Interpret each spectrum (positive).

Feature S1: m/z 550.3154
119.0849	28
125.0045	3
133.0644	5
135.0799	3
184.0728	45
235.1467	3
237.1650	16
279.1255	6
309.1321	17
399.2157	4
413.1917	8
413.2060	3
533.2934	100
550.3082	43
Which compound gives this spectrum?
Unknown. Retention 1.7 min.

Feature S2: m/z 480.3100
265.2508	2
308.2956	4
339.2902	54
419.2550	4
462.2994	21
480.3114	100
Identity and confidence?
Lipid: LPE 18:1 (C23H46NO7P, [M+H]+). Retention 1.9 min.
Peak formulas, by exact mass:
308.2956 C20H38NO+
339.2902 C21H39O3+
419.2550 C21H40O6P+ (loss of C2H7NO)
462.2994 C23H45NO6P+ (loss of H2O)
480.3114 precursor

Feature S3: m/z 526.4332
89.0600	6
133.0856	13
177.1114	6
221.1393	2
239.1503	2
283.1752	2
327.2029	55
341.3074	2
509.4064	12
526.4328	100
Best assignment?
Likely formula C27H56O8 ([M+NH4]+, ion C27H60NO8+). Class: Organooxygen compounds. Retention 1.9 min.
Peak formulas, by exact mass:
327.2029 C14H31O8+
509.4064 C27H57O8+ (loss of NH3)
526.4328 precursor

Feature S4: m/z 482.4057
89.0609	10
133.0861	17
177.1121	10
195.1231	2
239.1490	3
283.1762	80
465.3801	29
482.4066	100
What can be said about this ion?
Likely formula C25H52O7 ([M+NH4]+, ion C25H56NO7+). Class: Organooxygen compounds. Retention 2.0 min.
Peak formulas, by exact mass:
283.1762 C12H27O7+
465.3801 C25H53O7+ (loss of NH3)
482.4066 precursor
Chance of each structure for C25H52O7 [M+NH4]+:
CCCCCCCCCCCCCOCCOCCOCCOCCOCCOCCO (22%)
CCCCCCCCCCCC(C)OCCOCCOCCOCCOCCOCCO (in silico) (10%)
not listed (68%)

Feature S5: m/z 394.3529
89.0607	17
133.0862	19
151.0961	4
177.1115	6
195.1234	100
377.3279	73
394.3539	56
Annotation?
Likely formula C21H44O5 ([M+NH4]+, ion C21H48NO5+). Retention 2.2 min.
Peak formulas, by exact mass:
195.1234 C8H19O5+
377.3279 C21H45O5+ (loss of NH3)
394.3539 precursor
Chance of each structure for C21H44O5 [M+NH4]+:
2-[2-[2-(2-tridecoxyethoxy)ethoxy]ethoxy]ethanol, CCCCCCCCCCCCCOCCOCCOCCOCCO (26%)
2-[2-[2-[2-(11-methyldodecoxy)ethoxy]ethoxy]ethoxy]ethanol, CC(C)CCCCCCCCCCOCCOCCOCCOCCO (3%)
not listed (71%)

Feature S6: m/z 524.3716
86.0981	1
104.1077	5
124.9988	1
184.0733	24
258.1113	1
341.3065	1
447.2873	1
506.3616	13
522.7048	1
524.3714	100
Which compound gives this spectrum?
Fragments are those of a lysophosphatidylcholine. Mass fits LPC 18:0, C26H54NO7P, as [M+H]+. Retention 2.4 min.
Peak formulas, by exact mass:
104.1077 C5H14NO+
184.0733 C5H15NO4P+
341.3065 C21H41O3+
506.3616 C26H53NO6P+ (loss of H2O)
524.3714 precursor

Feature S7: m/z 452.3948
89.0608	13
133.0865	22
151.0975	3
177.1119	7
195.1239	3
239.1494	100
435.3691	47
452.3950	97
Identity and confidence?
Likely formula C24H50O6 ([M+NH4]+, ion C24H54NO6+). Retention 2.5 min.
Peak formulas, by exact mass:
239.1494 C10H23O6+
435.3691 C24H51O6+ (loss of NH3)
452.3950 precursor
Chance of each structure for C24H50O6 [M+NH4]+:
CCCCCCCCCCCCCCOCCOCCOCCOCCOCCO (43%)
CCCCCCCCCCCCC(C)OCCOCCOCCOCCOCCO (in silico) (5%)
not listed (52%)

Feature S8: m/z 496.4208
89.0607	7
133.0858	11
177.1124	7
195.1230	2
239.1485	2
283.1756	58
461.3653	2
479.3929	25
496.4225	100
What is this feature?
Likely formula C26H54O7 ([M+NH4]+, ion C26H58NO7+). Class: Organooxygen compounds. Retention 2.5 min.
Peak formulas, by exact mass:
283.1756 C12H27O7+
479.3929 C26H55O7+ (loss of NH3)
496.4225 precursor
Chance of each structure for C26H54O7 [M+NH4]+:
3,6,9,12,15,18-Hexaoxadotriacontan-1-ol, CCCCCCCCCCCCCCOCCOCCOCCOCCOCCOCCO (30%)
CCCCCCCCCCCCC(C)OCCOCCOCCOCCOCCOCCO (in silico) (7%)
not listed (63%)

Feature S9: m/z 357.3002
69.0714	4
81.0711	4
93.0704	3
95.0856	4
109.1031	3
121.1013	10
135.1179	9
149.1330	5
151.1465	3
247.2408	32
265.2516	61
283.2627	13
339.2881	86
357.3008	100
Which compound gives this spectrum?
C21H40O4, seen as [M+H]+: MG 18:1. Retention 2.9 min.
Peak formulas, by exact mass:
93.0704 C7H9+
95.0856 C7H11+
121.1013 C9H13+
135.1179 C10H15+
149.1330 C11H17+
247.2408 C18H31+
265.2516 C18H33O+ (loss of C3H8O3)
283.2627 C18H35O2+ (loss of C3H6O2)
339.2881 C21H39O3+ (loss of H2O)
357.3008 precursor

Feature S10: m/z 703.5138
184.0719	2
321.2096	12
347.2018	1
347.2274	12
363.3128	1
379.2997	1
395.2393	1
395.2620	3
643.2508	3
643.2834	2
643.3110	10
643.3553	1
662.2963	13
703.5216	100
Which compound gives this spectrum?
No confident match or formula. Retention 2.9 min.

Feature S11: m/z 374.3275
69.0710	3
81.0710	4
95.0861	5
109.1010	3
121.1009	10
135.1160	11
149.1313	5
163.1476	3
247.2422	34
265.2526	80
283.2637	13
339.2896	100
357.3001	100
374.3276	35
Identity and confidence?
Lipid MG 18:1 (C21H40O4, [M+NH4]+); chains and positions are not fixed. Retention 2.9 min.
Peak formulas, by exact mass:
95.0861 C7H11+
121.1009 C9H13+
135.1160 C10H15+
247.2422 C18H31+
265.2526 C18H33O+
283.2637 C18H35O2+ (loss of C3H9NO2)
339.2896 C21H39O3+ (loss of H2O + NH3)
357.3001 C21H41O4+ (loss of NH3)
374.3276 precursor

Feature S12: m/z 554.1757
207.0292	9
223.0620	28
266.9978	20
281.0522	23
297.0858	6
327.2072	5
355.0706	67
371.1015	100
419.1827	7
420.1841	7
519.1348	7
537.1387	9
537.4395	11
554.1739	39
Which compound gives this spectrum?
No annotation. Retention 3.0 min.

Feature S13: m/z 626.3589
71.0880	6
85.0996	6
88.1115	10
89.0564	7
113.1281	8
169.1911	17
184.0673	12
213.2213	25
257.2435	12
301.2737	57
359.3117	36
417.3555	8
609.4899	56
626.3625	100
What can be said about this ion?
Unknown. Retention 3.0 min.

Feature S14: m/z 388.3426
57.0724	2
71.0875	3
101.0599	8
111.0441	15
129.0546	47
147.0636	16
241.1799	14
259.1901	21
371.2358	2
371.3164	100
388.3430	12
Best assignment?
Composition C22H46NO4+; not identified further. Class: Fatty Acyls. Retention 3.4 min.
Peak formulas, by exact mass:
101.0599 C5H9O2+
111.0441 C6H7O2+
129.0546 C6H9O3+
259.1901 C14H27O4+
371.3164 C22H43O4+ (loss of NH3)
388.3430 precursor

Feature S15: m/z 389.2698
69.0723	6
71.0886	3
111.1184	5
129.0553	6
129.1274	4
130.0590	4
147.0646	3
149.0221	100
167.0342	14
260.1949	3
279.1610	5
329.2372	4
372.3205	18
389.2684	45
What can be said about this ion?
Not annotated. Retention 3.6 min.

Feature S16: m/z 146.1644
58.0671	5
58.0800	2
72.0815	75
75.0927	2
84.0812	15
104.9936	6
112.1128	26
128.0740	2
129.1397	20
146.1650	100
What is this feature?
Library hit: spermidine; C7H19N3; [M+H]+; C(CN)CNCCCCN. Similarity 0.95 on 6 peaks. Retention 3.6 min.
Peak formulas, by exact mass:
72.0815 C4H10N+ (*CCCCN)
75.0927 C3H11N2+ (loss of C4H9N)
129.1397 C7H17N2+ (loss of NH3)
146.1650 precursor

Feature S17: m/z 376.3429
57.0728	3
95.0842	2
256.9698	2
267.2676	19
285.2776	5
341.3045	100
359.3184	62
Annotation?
Likely formula C21H42O4 ([M+NH4]+, ion C21H46NO4+). Retention 3.7 min.
Peak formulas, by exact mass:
267.2676 C18H35O+
285.2776 C18H37O2+ (loss of C3H9NO2)
341.3045 C21H41O3+ (loss of H2O + NH3)
359.3184 C21H43O4+ (loss of NH3)

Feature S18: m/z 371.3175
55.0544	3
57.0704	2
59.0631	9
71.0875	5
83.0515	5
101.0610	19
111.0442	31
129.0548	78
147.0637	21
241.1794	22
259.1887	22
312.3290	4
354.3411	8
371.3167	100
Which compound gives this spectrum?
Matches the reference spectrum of Di(2-ethylhexyl) adipate. Formula C22H42O4, ion [M+H]+, structure CCCCC(CC)COC(=O)CCCCC(=O)OCC(CC)CCCC. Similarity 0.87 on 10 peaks. Retention 4.0 min.
Peak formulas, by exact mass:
55.0544 C4H7+
57.0704 C4H9+ (*CCCC)
111.0442 C6H7O2+
129.0548 C6H9O3+
241.1794 C14H25O3+ (*C(=O)CCCCC(=O)OCC(CC)CCCC)
371.3167 precursor

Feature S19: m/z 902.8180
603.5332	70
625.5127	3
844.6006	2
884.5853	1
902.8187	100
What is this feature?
[M+NH4]+ of TG 54:3, C57H104O6 (rule-based lipid annotation). Retention 4.4 min.
Peak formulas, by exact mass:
603.5332 C39H71O4+
902.8187 precursor

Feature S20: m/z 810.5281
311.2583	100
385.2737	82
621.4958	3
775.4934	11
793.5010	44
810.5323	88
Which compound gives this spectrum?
Likely formula C44H73O10P ([M+NH4]+, ion C44H77NO10P+). Retention 4.6 min.
Peak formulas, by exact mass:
311.2583 C19H35O3+
775.4934 C44H72O9P+ (loss of H2O + NH3)
793.5010 C44H74O10P+ (loss of NH3)
810.5323 precursor

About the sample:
Species: Homo sapiens
Genotype: PNPLA3 knockdown (shRNA)
Strain: HuH-7_Lok
Medium: delipidated serum DMEM
Material: HuH-7_Lok liver cell line cells
Dose: 200 µM oleate for 24 h
Treatment: BSA-oleate
Study: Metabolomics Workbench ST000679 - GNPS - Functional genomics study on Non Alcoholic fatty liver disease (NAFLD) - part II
Tags: Metabolomics Workbench, ST000679, MS analysis
